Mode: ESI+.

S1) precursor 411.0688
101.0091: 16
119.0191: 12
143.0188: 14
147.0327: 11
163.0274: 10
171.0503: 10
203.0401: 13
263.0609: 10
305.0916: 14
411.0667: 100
Unassigned. Collision energy 27.5.

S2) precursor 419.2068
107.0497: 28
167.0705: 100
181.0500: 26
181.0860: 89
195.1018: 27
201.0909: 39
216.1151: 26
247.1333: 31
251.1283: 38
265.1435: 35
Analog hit: Fragransin B2 | COc1cc(C2OC(c3cc(OC)c(O)c(OC)c3)C(C)C2C)cc(OC)c1O | [M+H]+ | delta +14.0157 | +CH2. 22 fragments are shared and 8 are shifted. Likely C23H30O7, observed as [M+H]+. The link is tentative. Collision energy 27.5.
Peaks:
m/z 265.1435 C15H21O4+
m/z 251.1283 C14H19O4+
m/z 247.1333 C15H19O3+
m/z 216.1151 C14H16O2+•
m/z 201.0909 C13H13O2+
m/z 195.1018 C11H15O3+
m/z 181.0860 C10H13O3+
m/z 181.0500 C9H9O4+
m/z 167.0705 C9H11O3+
m/z 107.0497 C7H7O+

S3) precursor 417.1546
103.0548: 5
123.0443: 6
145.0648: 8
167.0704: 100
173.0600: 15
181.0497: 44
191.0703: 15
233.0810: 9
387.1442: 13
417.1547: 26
Ion formula C22H25O8+; adduct and structure open. Collision energy 27.5.
Peaks:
m/z 417.1547 precursor
m/z 387.1442 C21H23O7+ (CH2O lost)
m/z 233.0810 C13H13O4+
m/z 191.0703 C11H11O3+
m/z 181.0497 C9H9O4+
m/z 173.0600 C11H9O2+
m/z 167.0704 C9H11O3+
m/z 145.0648 C10H9O+
m/z 123.0443 C7H7O2+
m/z 103.0548 C8H7+

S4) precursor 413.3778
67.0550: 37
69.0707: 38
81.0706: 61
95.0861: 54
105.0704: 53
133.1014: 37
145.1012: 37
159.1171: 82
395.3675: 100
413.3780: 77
Ion formula C29H49O+; adduct and structure open. Collision energy 27.5.
Peaks:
m/z 413.3780 precursor
m/z 395.3675 C29H47+ (H2O lost)
m/z 159.1171 C12H15+
m/z 145.1012 C11H13+
m/z 133.1014 C10H13+
m/z 105.0704 C8H9+
m/z 95.0861 C7H11+
m/z 81.0706 C6H9+
m/z 69.0707 C5H9+
m/z 67.0550 C5H7+

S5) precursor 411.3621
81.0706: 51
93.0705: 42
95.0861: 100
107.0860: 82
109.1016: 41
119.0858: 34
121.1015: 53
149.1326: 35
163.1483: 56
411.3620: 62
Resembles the [M+H-H2O]+ spectrum of Katonic acid methyl ester (COC(=O)C1(C)CCC2(C)CCC3(C)C(=CCC4C5(C)CCC(O)C(C)(C)C5CCC43C)C2C1, m/z 453.3727); the precursor differs by -C2H2O. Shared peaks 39, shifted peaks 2. Ion formula C29H47O+. Collision energy 27.5.
Peaks:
m/z 411.3620 precursor
m/z 163.1483 C12H19+
m/z 149.1326 C11H17+
m/z 121.1015 C9H13+
m/z 119.0858 C9H11+
m/z 109.1016 C8H13+
m/z 107.0860 C8H11+
m/z 95.0861 C7H11+
m/z 93.0705 C7H9+
m/z 81.0706 C6H9+

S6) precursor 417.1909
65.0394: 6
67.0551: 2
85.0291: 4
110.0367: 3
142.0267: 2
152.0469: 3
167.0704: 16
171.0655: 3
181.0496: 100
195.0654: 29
Likely formula C23H28O7 ([M+H]+, ion C23H29O7+). Collision energy 27.5.
Peaks:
m/z 195.0654 C10H11O4+
m/z 181.0496 C9H9O4+
m/z 167.0704 C9H11O3+
m/z 85.0291 C4H5O2+
m/z 65.0394 C5H5+

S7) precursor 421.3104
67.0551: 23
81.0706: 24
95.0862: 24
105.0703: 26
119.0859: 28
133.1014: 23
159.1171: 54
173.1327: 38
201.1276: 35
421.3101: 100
Ion formula probably C29H41O2+. Collision energy 27.5.
Peaks:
m/z 421.3101 precursor
m/z 201.1276 C14H17O+
m/z 173.1327 C13H17+
m/z 159.1171 C12H15+
m/z 133.1014 C10H13+
m/z 119.0859 C9H11+
m/z 105.0703 C8H9+
m/z 95.0862 C7H11+
m/z 81.0706 C6H9+
m/z 67.0551 C5H7+

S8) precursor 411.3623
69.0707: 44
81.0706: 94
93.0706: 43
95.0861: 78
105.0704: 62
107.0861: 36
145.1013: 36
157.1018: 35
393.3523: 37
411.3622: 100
Ion formula C29H47O+; adduct and structure open. Class: Steroids and steroid derivatives. Collision energy 27.5.
Peaks:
m/z 411.3622 precursor
m/z 393.3523 C29H45+ (H2O lost)
m/z 157.1018 C12H13+
m/z 145.1013 C11H13+
m/z 107.0861 C8H11+
m/z 105.0704 C8H9+
m/z 95.0861 C7H11+
m/z 93.0706 C7H9+
m/z 81.0706 C6H9+
m/z 69.0707 C5H9+

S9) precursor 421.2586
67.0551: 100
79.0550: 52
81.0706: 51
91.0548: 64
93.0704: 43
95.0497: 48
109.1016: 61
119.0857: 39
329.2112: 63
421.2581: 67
Ion formula C24H37O6+; adduct and structure open. Collision energy 27.5.
Peaks:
m/z 421.2581 precursor
m/z 329.2112 C21H29O3+ (C3H8O3 lost)
m/z 119.0857 C9H11+
m/z 109.1016 C8H13+
m/z 95.0497 C6H7O+
m/z 93.0704 C7H9+
m/z 91.0548 C7H7+
m/z 81.0706 C6H9+
m/z 79.0550 C6H7+
m/z 67.0551 C5H7+

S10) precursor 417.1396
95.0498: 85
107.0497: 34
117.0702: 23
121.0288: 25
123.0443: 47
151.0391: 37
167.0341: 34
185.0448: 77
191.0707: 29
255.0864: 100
Likely formula C18H24O11 ([M+H]+, ion C18H25O11+). Collision energy 27.5.
Peaks:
m/z 255.0864 C12H15O6+
m/z 191.0707 C11H11O3+
m/z 185.0448 C8H9O5+
m/z 167.0341 C8H7O4+
m/z 151.0391 C8H7O3+
m/z 123.0443 C7H7O2+
m/z 121.0288 C7H5O2+
m/z 117.0702 C9H9+
m/z 107.0497 C7H7O+
m/z 95.0498 C6H7O+

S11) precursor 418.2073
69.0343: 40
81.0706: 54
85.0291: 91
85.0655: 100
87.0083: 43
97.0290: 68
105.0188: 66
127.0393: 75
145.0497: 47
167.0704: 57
Likely formula C19H28O9 ([M+NH4]+, ion C19H32NO9+). Collision energy 27.5.
Peaks:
m/z 167.0704 C9H11O3+
m/z 145.0497 C6H9O4+
m/z 127.0393 C6H7O3+
m/z 105.0188 C3H5O4+
m/z 97.0290 C5H5O2+
m/z 87.0083 C3H3O3+
m/z 85.0655 C5H9O+
m/z 85.0291 C4H5O2+
m/z 81.0706 C6H9+
m/z 69.0343 C4H5O+

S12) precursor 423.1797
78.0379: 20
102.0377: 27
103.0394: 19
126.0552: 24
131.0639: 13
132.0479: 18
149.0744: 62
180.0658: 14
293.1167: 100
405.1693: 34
Likely formula C17H30N2O8S ([M+H]+, ion C17H31N2O8S+). Collision energy 27.5.
Candidates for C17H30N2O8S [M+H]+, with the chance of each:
CC(C)(CO)C(O)C(=O)NCCC(=O)NCCSC(=O)CC(O)CCC(=O)O (11%)
CC(O)(CC(=O)O)CC(=O)SCCNC(=O)CCNC(=O)C(O)C(C)(C)CO (in silico) (5%)
other (84%)
Peaks:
m/z 405.1693 C17H29N2O7S+ (H2O lost)
m/z 293.1167 C11H21N2O5S+
m/z 180.0658 C9H10NO3+
m/z 149.0744 C5H13N2OS+
m/z 132.0479 C5H10NOS+
m/z 131.0639 C5H11N2S+
m/z 126.0552 C6H8NO2+
m/z 103.0394 C4H7O3+
m/z 102.0377 C4H8NS+
m/z 78.0379 C2H8NS+

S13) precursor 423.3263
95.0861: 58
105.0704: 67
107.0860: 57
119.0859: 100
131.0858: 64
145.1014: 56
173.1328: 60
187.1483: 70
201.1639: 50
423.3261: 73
Ion formula C29H43O2+; adduct and structure open. Collision energy 27.5.
Peaks:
m/z 423.3261 precursor
m/z 201.1639 C15H21+
m/z 187.1483 C14H19+
m/z 173.1328 C13H17+
m/z 145.1014 C11H13+
m/z 131.0858 C10H11+
m/z 119.0859 C9H11+
m/z 107.0860 C8H11+
m/z 105.0704 C8H9+
m/z 95.0861 C7H11+

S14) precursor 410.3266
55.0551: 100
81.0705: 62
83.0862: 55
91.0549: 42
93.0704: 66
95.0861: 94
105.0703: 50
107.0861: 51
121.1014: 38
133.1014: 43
Likely formula C24H40O4 ([M+NH4]+, ion C24H44NO4+). Collision energy 27.5.
Peaks:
m/z 133.1014 C10H13+
m/z 121.1014 C9H13+
m/z 107.0861 C8H11+
m/z 105.0703 C8H9+
m/z 95.0861 C7H11+
m/z 93.0704 C7H9+
m/z 91.0549 C7H7+
m/z 83.0862 C6H11+
m/z 81.0705 C6H9+
m/z 55.0551 C4H7+

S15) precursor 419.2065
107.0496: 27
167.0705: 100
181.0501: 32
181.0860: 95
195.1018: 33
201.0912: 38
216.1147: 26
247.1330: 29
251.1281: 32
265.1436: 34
Level 3: related to the [M+H]+ ion of Fragransin B2, COc1cc(C2OC(c3cc(OC)c(O)c(OC)c3)C(C)C2C)cc(OC)c1O, with +CH2 (+14.0157 Da). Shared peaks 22, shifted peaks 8. Formula C23H30O7, [M+H]+. Reads as one more CH2 (methylated form or homolog). Treat the relationship as a lead only. Collision energy 27.5.
Peaks:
m/z 265.1436 C15H21O4+
m/z 251.1281 C14H19O4+
m/z 247.1330 C15H19O3+
m/z 216.1147 C14H16O2+•
m/z 201.0912 C13H13O2+
m/z 195.1018 C11H15O3+
m/z 181.0860 C10H13O3+
m/z 181.0501 C9H9O4+
m/z 167.0705 C9H11O3+
m/z 107.0496 C7H7O+

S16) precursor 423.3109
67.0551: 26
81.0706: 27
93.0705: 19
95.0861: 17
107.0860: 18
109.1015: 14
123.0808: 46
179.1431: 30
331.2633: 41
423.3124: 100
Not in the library, but it fragments like MG 18:3 offset by +70.0419 = +C4H6O. (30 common, 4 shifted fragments) Likely C25H42O5, observed as [M+H]+. The formula is firmer than the structure. Collision energy 27.5.
Peaks:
m/z 423.3124 precursor
m/z 331.2633 C22H35O2+ (C3H8O3 lost)
m/z 179.1431 C12H19O+
m/z 109.1015 C8H13+
m/z 107.0860 C8H11+
m/z 95.0861 C7H11+
m/z 93.0705 C7H9+
m/z 81.0706 C6H9+
m/z 67.0551 C5H7+

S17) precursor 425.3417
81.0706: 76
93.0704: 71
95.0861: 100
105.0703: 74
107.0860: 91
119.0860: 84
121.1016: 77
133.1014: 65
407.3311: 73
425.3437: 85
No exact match. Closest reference: Asiatic Acid, CC1CCC2(C(=O)O)CCC3(C)C(=CCC4C5(C)CC(O)C(O)C(C)(CO)C5CCC43C)C2C1C ([M+H-H2O]+ 471.3469), shifted by -46.0055 (-CH2O2). (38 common, 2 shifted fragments) Ion formula C29H45O2+. The link is tentative. Collision energy 27.5.
Peaks:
m/z 425.3437 precursor
m/z 407.3311 C29H43O+ (H2O lost)
m/z 133.1014 C10H13+
m/z 121.1016 C9H13+
m/z 119.0860 C9H11+
m/z 107.0860 C8H11+
m/z 105.0703 C8H9+
m/z 95.0861 C7H11+
m/z 93.0704 C7H9+
m/z 81.0706 C6H9+

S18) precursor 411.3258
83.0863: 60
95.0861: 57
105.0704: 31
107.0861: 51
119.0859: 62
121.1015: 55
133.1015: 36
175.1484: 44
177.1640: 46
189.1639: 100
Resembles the [M+H-H2O]+ spectrum of Ursolic acid (CC1CCC2(C(=O)O)CCC3(C)C(=CCC4C5(C)CCC(O)C(C)(C)C5CCC43C)C2C1C, m/z 439.3571); the precursor differs by -C2H4. (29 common, 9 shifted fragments) Ion formula C28H43O2+. Treat the relationship as a lead only. Collision energy 27.5.
Peaks:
m/z 189.1639 C14H21+
m/z 177.1640 C13H21+
m/z 175.1484 C13H19+
m/z 133.1015 C10H13+
m/z 121.1015 C9H13+
m/z 119.0859 C9H11+
m/z 107.0861 C8H11+
m/z 105.0704 C8H9+
m/z 95.0861 C7H11+
m/z 83.0863 C6H11+

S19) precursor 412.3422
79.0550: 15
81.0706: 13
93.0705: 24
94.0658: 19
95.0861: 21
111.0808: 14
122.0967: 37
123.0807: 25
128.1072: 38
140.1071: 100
Ion formula C24H46NO4+; adduct and structure open. Collision energy 27.5.
Peaks:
m/z 140.1071 C8H14NO+
m/z 128.1072 C7H14NO+
m/z 123.0807 C8H11O+
m/z 122.0967 C8H12N+
m/z 111.0808 C7H11O+
m/z 95.0861 C7H11+
m/z 94.0658 C6H8N+
m/z 93.0705 C7H9+
m/z 81.0706 C6H9+
m/z 79.0550 C6H7+

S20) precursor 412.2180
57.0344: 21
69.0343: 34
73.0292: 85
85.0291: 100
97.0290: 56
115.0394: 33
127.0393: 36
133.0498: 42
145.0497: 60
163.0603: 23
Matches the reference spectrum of 3-Hexenylvicianoside. Formula C17H30O10, ion [M+NH4]+, structure CCC=CCCOC1OC(COC2OCC(O)C(O)C2O)C(O)C(O)C1O. Stereochemistry is not determined. Collision energy 27.5.
Peaks:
m/z 163.0603 C6H11O5+
m/z 145.0497 C6H9O4+
m/z 133.0498 C5H9O4+
m/z 127.0393 C6H7O3+
m/z 115.0394 C5H7O3+
m/z 97.0290 C5H5O2+
m/z 85.0291 C4H5O2+
m/z 73.0292 C3H5O2+
m/z 69.0343 C4H5O+
m/z 57.0344 C3H5O+

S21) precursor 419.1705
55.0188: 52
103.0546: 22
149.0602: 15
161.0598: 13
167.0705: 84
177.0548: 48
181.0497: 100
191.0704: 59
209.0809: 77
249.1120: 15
Ion formula C22H27O8+; adduct and structure open. Collision energy 27.5.
Candidates, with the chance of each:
syringaresinol, COc1cc(C2OCC3C(c4cc(OC)c(O)c(OC)c4)OCC23)cc(OC)c1O as [M+H]+ (14%)
COc1cc(C(O)C(CO)Oc2c(OC)cc(C=CCO)cc2OC)cc(OC)c1O as [M+H-H2O]+ (4%)
COc1cc(C2OC(c3cc(OC)c(O)c(OC)c3)C(CO)C2CO)cc(OC)c1O as [M+H-H2O]+ (4%)
other (78%)
Peaks:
m/z 249.1120 C14H17O4+
m/z 209.0809 C11H13O4+
m/z 191.0704 C11H11O3+
m/z 181.0497 C9H9O4+
m/z 177.0548 C10H9O3+
m/z 167.0705 C9H11O3+
m/z 161.0598 C10H9O2+
m/z 149.0602 C9H9O2+
m/z 103.0546 C8H7+
m/z 55.0188 C3H3O+

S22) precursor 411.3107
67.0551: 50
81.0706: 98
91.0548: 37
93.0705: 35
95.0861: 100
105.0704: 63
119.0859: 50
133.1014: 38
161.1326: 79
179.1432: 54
Likely formula C24H42O5 ([M+H]+, ion C24H43O5+). Collision energy 27.5.
Peaks:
m/z 179.1432 C12H19O+
m/z 161.1326 C12H17+
m/z 133.1014 C10H13+
m/z 119.0859 C9H11+
m/z 105.0704 C8H9+
m/z 95.0861 C7H11+
m/z 93.0705 C7H9+
m/z 91.0548 C7H7+
m/z 81.0706 C6H9+
m/z 67.0551 C5H7+

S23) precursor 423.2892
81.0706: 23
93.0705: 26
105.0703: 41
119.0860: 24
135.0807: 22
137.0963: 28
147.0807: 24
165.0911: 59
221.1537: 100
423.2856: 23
Ion formula C28H39O3+; adduct and structure open. Collision energy 27.5.
Peaks:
m/z 423.2856 precursor
m/z 221.1537 C14H21O2+
m/z 165.0911 C10H13O2+
m/z 147.0807 C10H11O+
m/z 137.0963 C9H13O+
m/z 135.0807 C9H11O+
m/z 119.0860 C9H11+
m/z 105.0703 C8H9+
m/z 93.0705 C7H9+
m/z 81.0706 C6H9+

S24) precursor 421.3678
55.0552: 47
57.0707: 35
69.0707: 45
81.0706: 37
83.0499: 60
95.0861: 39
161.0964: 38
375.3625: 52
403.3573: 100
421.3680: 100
Ion formula C27H49O3+; adduct and structure open. Collision energy 27.5.
Peaks:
m/z 421.3680 precursor
m/z 403.3573 C27H47O2+ (H2O lost)
m/z 375.3625 C26H47O+ (CH2O2 lost)
m/z 161.0964 C11H13O+
m/z 95.0861 C7H11+
m/z 83.0499 C5H7O+
m/z 81.0706 C6H9+
m/z 69.0707 C5H9+
m/z 57.0707 C4H9+
m/z 55.0552 C4H7+

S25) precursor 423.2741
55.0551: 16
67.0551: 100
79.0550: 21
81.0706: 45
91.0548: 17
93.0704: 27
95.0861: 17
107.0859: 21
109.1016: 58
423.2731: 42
Ion formula C24H39O6+; adduct and structure open. Collision energy 27.5.
Peaks:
m/z 423.2731 precursor
m/z 109.1016 C8H13+
m/z 107.0859 C8H11+
m/z 95.0861 C7H11+
m/z 93.0704 C7H9+
m/z 91.0548 C7H7+
m/z 81.0706 C6H9+
m/z 79.0550 C6H7+
m/z 67.0551 C5H7+
m/z 55.0551 C4H7+

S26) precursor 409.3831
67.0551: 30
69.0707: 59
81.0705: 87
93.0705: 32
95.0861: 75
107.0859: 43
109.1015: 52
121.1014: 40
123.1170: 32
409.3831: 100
Ion formula C30H49+; adduct and structure open. Collision energy 27.5.
Peaks:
m/z 409.3831 precursor
m/z 123.1170 C9H15+
m/z 121.1014 C9H13+
m/z 109.1015 C8H13+
m/z 107.0859 C8H11+
m/z 95.0861 C7H11+
m/z 93.0705 C7H9+
m/z 81.0705 C6H9+
m/z 69.0707 C5H9+
m/z 67.0551 C5H7+

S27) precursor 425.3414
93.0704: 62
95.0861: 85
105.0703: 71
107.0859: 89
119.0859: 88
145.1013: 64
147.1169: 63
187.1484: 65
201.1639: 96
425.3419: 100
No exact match. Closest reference: Asiatic Acid, CC1CCC2(C(=O)O)CCC3(C)C(=CCC4C5(C)CC(O)C(O)C(C)(CO)C5CCC43C)C2C1C ([M+H-H2O]+ 471.3469), shifted by -46.0055 (-CH2O2). 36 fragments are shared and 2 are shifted. That gives C29H45O2+. The formula is firmer than the structure. Collision energy 27.5.
Peaks:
m/z 425.3419 precursor
m/z 201.1639 C15H21+
m/z 187.1484 C14H19+
m/z 147.1169 C11H15+
m/z 145.1013 C11H13+
m/z 119.0859 C9H11+
m/z 107.0859 C8H11+
m/z 105.0703 C8H9+
m/z 95.0861 C7H11+
m/z 93.0704 C7H9+

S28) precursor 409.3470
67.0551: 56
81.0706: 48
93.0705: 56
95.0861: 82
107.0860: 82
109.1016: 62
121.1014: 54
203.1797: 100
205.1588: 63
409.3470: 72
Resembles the [M+H-H2O]+ spectrum of Dipterocarpol (CC(C)=CCCC(C)(O)C1CCC2(C)C1CCC1C3(C)CCC(=O)C(C)(C)C3CCC12C, m/z 425.3778); the precursor differs by -CH4. 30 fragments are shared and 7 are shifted. That gives C29H45O+. The formula is firmer than the structure. Collision energy 27.5.
Peaks:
m/z 409.3470 precursor
m/z 205.1588 C14H21O+
m/z 203.1797 C15H23+
m/z 121.1014 C9H13+
m/z 109.1016 C8H13+
m/z 107.0860 C8H11+
m/z 95.0861 C7H11+
m/z 93.0705 C7H9+
m/z 81.0706 C6H9+
m/z 67.0551 C5H7+

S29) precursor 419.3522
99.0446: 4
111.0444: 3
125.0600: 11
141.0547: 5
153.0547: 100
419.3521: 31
Likely formula C27H46O3 ([M+H]+, ion C27H47O3+). Collision energy 27.5.
Candidates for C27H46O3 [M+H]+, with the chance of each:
CCCCCCCCCCCCCCCCCCCCC1=CC(=O)C=C(OC)C1=O (in silico) (8%)
COc1c(O)cc(O)cc1CCC(C)CCCC(C)CCCC(C)CCC=C(C)C (4%)
other (88%)
Peaks:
m/z 419.3521 precursor
m/z 153.0547 C8H9O3+
m/z 141.0547 C7H9O3+
m/z 125.0600 C7H9O2+
m/z 99.0446 C5H7O2+

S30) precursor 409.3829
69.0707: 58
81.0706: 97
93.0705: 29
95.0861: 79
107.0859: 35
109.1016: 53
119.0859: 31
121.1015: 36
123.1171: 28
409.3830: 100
Ion formula C30H49+; adduct and structure open. Collision energy 27.5.
Peaks:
m/z 409.3830 precursor
m/z 123.1171 C9H15+
m/z 121.1015 C9H13+
m/z 119.0859 C9H11+
m/z 109.1016 C8H13+
m/z 107.0859 C8H11+
m/z 95.0861 C7H11+
m/z 93.0705 C7H9+
m/z 81.0706 C6H9+
m/z 69.0707 C5H9+

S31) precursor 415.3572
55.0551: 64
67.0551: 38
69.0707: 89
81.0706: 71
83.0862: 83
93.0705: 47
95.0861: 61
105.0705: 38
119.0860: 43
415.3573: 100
Ion formula C28H47O2+; adduct and structure open. Collision energy 27.5.
Candidates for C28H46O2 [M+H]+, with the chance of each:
C=C1C(=C(C)C=C2CCCC3(C)C2CCC3C(C)CCCC(C)C)CC(O)CC1O (8%)
C=C1C(=CC=C2CCCC3(C)C2CCC3C(C)CCCC(C)C)CC(O)CC1CO (8%)
C=C1C(=CC=C2CCCC3(C)C2CCC3C(C)CCC(C)C(C)C)CC(O)CC1O (3%)
other (81%)
Peaks:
m/z 415.3573 precursor
m/z 119.0860 C9H11+
m/z 105.0705 C8H9+
m/z 95.0861 C7H11+
m/z 93.0705 C7H9+
m/z 83.0862 C6H11+
m/z 81.0706 C6H9+
m/z 69.0707 C5H9+
m/z 67.0551 C5H7+
m/z 55.0551 C4H7+

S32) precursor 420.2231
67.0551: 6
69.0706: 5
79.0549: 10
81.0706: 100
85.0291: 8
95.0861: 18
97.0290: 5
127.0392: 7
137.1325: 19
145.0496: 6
Likely formula C19H30O9 ([M+NH4]+, ion C19H34NO9+). Collision energy 27.5.
Candidates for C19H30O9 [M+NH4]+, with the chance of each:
C=CC(C)(CCC=C(C)C)OC1OC(COC(=O)CC(=O)O)C(O)C(O)C1O (44%)
CC(C)=CCCC(C)=CCOC1OC(COC(=O)CC(=O)O)C(O)C(O)C1O (33%)
other (23%)
Peaks:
m/z 145.0496 C6H9O4+
m/z 137.1325 C10H17+
m/z 127.0392 C6H7O3+
m/z 97.0290 C5H5O2+
m/z 95.0861 C7H11+
m/z 85.0291 C4H5O2+
m/z 81.0706 C6H9+
m/z 79.0549 C6H7+
m/z 69.0706 C5H9+
m/z 67.0551 C5H7+

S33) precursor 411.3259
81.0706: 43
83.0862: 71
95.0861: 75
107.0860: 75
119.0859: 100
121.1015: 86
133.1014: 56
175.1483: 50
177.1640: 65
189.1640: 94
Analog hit: Ursolic acid | CC1CCC2(C(=O)O)CCC3(C)C(=CCC4C5(C)CCC(O)C(C)(C)C5CCC43C)C2C1C | [M+H-H2O]+ | delta -28.0313 | -C2H4. 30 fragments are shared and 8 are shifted. That gives C28H43O2+. The scaffold is a hypothesis. Collision energy 27.5.
Peaks:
m/z 189.1640 C14H21+
m/z 177.1640 C13H21+
m/z 175.1483 C13H19+
m/z 133.1014 C10H13+
m/z 121.1015 C9H13+
m/z 119.0859 C9H11+
m/z 107.0860 C8H11+
m/z 95.0861 C7H11+
m/z 83.0862 C6H11+
m/z 81.0706 C6H9+

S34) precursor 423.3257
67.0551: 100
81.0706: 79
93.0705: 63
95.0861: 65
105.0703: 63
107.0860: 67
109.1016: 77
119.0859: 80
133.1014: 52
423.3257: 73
Ion formula C29H43O2+; adduct and structure open. Class: Prenol lipids. Collision energy 27.5.
Peaks:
m/z 423.3257 precursor
m/z 133.1014 C10H13+
m/z 119.0859 C9H11+
m/z 109.1016 C8H13+
m/z 107.0860 C8H11+
m/z 105.0703 C8H9+
m/z 95.0861 C7H11+
m/z 93.0705 C7H9+
m/z 81.0706 C6H9+
m/z 67.0551 C5H7+

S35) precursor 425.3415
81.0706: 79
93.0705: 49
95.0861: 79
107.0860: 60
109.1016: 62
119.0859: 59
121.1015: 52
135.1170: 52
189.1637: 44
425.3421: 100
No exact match. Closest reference: methyl betulonate, C=C(C)C1CCC2(C(=O)OC)CCC3(C)C(CCC4C5(C)CCC(=O)C(C)(C)C5CCC43C)C12 ([M+H-H2O]+ 451.3571), shifted by -26.0157 (-C2H2). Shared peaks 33, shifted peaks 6. Ion formula C29H45O2+. Treat the relationship as a lead only. Collision energy 27.5.
Peaks:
m/z 425.3421 precursor
m/z 189.1637 C14H21+
m/z 135.1170 C10H15+
m/z 121.1015 C9H13+
m/z 119.0859 C9H11+
m/z 109.1016 C8H13+
m/z 107.0860 C8H11+
m/z 95.0861 C7H11+
m/z 93.0705 C7H9+
m/z 81.0706 C6H9+

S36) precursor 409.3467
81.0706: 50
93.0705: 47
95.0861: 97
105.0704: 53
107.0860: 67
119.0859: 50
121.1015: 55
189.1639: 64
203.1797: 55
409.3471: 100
Ion formula C29H45O+; adduct and structure open. Collision energy 27.5.
Peaks:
m/z 409.3471 precursor
m/z 203.1797 C15H23+
m/z 189.1639 C14H21+
m/z 121.1015 C9H13+
m/z 119.0859 C9H11+
m/z 107.0860 C8H11+
m/z 105.0704 C8H9+
m/z 95.0861 C7H11+
m/z 93.0705 C7H9+
m/z 81.0706 C6H9+

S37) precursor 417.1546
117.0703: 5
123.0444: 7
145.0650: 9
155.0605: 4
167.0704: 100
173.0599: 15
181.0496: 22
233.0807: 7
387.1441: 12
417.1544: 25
Ion formula C22H25O8+; adduct and structure open. Collision energy 27.5.
Candidates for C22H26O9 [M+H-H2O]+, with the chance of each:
Ciwujiatone, COc1cc(C(=O)C2COC(c3cc(OC)c(O)c(OC)c3)C2CO)cc(OC)c1O (34%)
other (66%)
Peaks:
m/z 417.1544 precursor
m/z 387.1441 C21H23O7+ (CH2O lost)
m/z 233.0807 C13H13O4+
m/z 181.0496 C9H9O4+
m/z 173.0599 C11H9O2+
m/z 167.0704 C9H11O3+
m/z 145.0650 C10H9O+
m/z 123.0444 C7H7O2+
m/z 117.0703 C9H9+

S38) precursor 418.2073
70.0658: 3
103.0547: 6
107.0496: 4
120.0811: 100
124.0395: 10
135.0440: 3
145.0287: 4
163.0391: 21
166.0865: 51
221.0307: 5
Formula only (level 4): ion C19H32NO9+; adduct uncertain. Collision energy 27.5.
Peaks:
m/z 166.0865 C9H12NO2+
m/z 163.0391 C9H7O3+
m/z 145.0287 C9H5O2+
m/z 107.0496 C7H7O+
m/z 103.0547 C8H7+

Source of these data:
Organism listed for the study: Nyssa sinensis
Mass spectrometer: Q Exactive
Project: Reference metabolome of Nyssa sinensis, several tissues, redundant spectra removed
